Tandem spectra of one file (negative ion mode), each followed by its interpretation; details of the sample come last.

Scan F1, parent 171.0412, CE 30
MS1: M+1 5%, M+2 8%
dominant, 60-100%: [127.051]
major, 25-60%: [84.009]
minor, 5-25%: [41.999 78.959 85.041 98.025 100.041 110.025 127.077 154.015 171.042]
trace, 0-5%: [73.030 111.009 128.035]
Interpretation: Ion C6H7N2O4-, likely [M-H]- of C6H8N2O4; structure open. Class: Carboxylic acids and derivatives. (p = 0.96). Elutes at 5.1 min.
Peak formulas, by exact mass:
- m/z 171.042 precursor
- m/z 154.015 C6H4NO4- (NH3 lost)
- m/z 128.035 C5H6NO3- (HNCO lost)
- m/z 127.051 C5H7N2O2- (CO2 lost)
- m/z 111.009 C5H3O3- (CH4N2O lost)
- m/z 110.025 C5H4NO2- (CH3NO2 lost)
- m/z 100.041 C4H6NO2- (C2HNO2 lost)
- m/z 98.025 C4H4NO2- (C2H3NO2 lost)
- m/z 85.041 C3H5N2O- (C3H2O3 lost)
- m/z 84.009 C3H2NO2- (C3H5NO2 lost)
- m/z 73.030 C3H5O2- (C3H2N2O2 lost)
- m/z 41.999 CNO-
Chance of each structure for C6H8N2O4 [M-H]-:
- 2-amino-3-(5-oxo-2H-1,2-oxazol-3-yl)propanoic acid, NC(Cc1cc(=O)o[nH]1)C(=O)O: 0.24
- (3-amino-2,5-dioxopyrrolidin-1-yl)acetic acid, NC1CC(=O)N(CC(=O)O)C1=O: 0.21
- BIOYA, NC(Cn1ccc(=O)o1)C(=O)O: 0.09
- 3-(5-oxoisoxazolin-4-yl)-L-alanine, NC(Cc1c[nH]oc1=O)C(=O)O: 0.05
- 2-amino-3-(4-oxo-1,2-oxazol-3-yl)propanoic acid, NC(CC1=NOCC1=O)C(=O)O: 0.04
- other: 0.37

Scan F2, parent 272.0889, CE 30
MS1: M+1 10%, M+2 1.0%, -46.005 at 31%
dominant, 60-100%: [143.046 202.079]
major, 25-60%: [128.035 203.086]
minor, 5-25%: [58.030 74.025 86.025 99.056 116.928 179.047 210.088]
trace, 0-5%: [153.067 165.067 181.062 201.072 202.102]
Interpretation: Ion formula C10H14N3O6-; adduct and structure open. Class: Carboxylic acids and derivatives. (p = 0.95). Elutes at 5.1 min.
Peak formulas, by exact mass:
- m/z 210.088 C9H12N3O3- (CH2O3 lost)
- m/z 181.062 C8H9N2O3- (C2H5NO3 lost)
- m/z 165.067 C8H9N2O2-
- m/z 153.067 C7H9N2O2-
- m/z 143.046 C5H7N2O3-
- m/z 128.035 C5H6NO3-
- m/z 99.056 C4H7N2O-
- m/z 86.025 C3H4NO2-
- m/z 74.025 C2H4NO2-
- m/z 58.030 C2H4NO-

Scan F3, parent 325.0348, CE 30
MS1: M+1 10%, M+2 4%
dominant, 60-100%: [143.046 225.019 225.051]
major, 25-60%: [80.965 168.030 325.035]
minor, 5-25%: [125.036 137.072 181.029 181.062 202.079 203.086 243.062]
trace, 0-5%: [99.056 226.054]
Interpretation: Ion C9H13N2O9S-, likely [M-H]- of C9H14N2O9S; structure open. (p = 1.00). Elutes at 5.1 min.
Peak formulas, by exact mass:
- m/z 325.035 precursor
- m/z 243.062 C9H11N2O6- (H2O3S lost)
- m/z 225.051 C9H9N2O5- (H4O4S lost)
- m/z 225.019 C5H9N2O6S-
- m/z 181.062 C8H9N2O3-
- m/z 181.029 C4H9N2O4S-
- m/z 168.030 C7H6NO4-
- m/z 143.046 C5H7N2O3-
- m/z 137.072 C7H9N2O-
- m/z 125.036 C5H5N2O2-
- m/z 99.056 C4H7N2O-
- m/z 80.965 HO3S-
Chance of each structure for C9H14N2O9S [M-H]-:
- O=C(O)CCC(=O)NC(CS(=O)(=O)O)C(=O)NCC(=O)O (in silico): 0.16
- other: 0.84

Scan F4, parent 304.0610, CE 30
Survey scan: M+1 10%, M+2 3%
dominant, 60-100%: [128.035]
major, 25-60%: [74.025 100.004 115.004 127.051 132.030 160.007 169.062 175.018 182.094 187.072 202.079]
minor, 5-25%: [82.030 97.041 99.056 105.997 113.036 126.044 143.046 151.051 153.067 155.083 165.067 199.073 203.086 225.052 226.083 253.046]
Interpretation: Best ion formula, uncertain: C10H14N3O6S-. Class: Carboxylic acids and derivatives. (p = 0.84). Elutes at 5.2 min.
Peak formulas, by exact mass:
- m/z 253.046 C10H9N2O6- (H5NS lost)
- m/z 226.083 C9H12N3O4- (CH2O2S lost)
- m/z 225.052 C9H9N2O5- (CH5NOS lost)
- m/z 199.073 C8H11N2O4-
- m/z 187.072 C7H11N2O4-
- m/z 182.094 C8H12N3O2-
- m/z 175.018 C5H7N2O3S-
- m/z 169.062 C7H9N2O3-
- m/z 165.067 C8H9N2O2-
- m/z 160.007 C5H6NO3S-
- m/z 155.083 C7H11N2O2-
- m/z 153.067 C7H9N2O2-
- m/z 151.051 C7H7N2O2-
- m/z 143.046 C5H7N2O3-
- m/z 132.030 C4H6NO4-
- m/z 128.035 C5H6NO3-
- m/z 127.051 C5H7N2O2-
- m/z 126.044 C5H6N2O2-•
- m/z 115.004 C4H3O4-
- m/z 113.036 C4H5N2O2-
- m/z 105.997 C2H4NO2S-
- m/z 100.004 C3H2NO3-
- m/z 99.056 C4H7N2O-
- m/z 97.041 C4H5N2O-
- m/z 82.030 C4H4NO-
- m/z 74.025 C2H4NO2-

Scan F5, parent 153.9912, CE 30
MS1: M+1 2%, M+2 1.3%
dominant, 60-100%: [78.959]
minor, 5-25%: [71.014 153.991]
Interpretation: Ion C2H5NO5P-, likely [M-H]- of C2H6NO5P; structure open. (p = 1.00). Elutes at 5.2 min.
Peak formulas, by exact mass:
- m/z 153.991 precursor
- m/z 78.959 O3P- (C2H5NO2 lost)
Chance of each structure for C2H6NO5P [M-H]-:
- Phosphonoacetohydroxamic acid, O=C(CP(=O)(O)O)NO: 0.46
- 2-(phosphonoamino)acetic acid, O=C(O)CNP(=O)(O)O: 0.06
- phosphono 2-aminoacetate, NCC(=O)OP(=O)(O)O: 0.05
- (2-amino-2-oxoethyl) dihydrogen phosphate, NC(=O)COP(=O)(O)O: 0.04
- other: 0.39

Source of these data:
Acquired on: Thermo Orbitrap Exploris 120
Study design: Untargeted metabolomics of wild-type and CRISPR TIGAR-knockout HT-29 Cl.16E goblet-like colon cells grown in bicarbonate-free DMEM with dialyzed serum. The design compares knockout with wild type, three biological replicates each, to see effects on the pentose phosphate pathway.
Sample metadata: run type: pooled QC; chromatography: HILIC; ACQUITY UPLC BEH Amide (150 x 2.1 mm, 1.7 μm); material: Tumor cells
Dataset: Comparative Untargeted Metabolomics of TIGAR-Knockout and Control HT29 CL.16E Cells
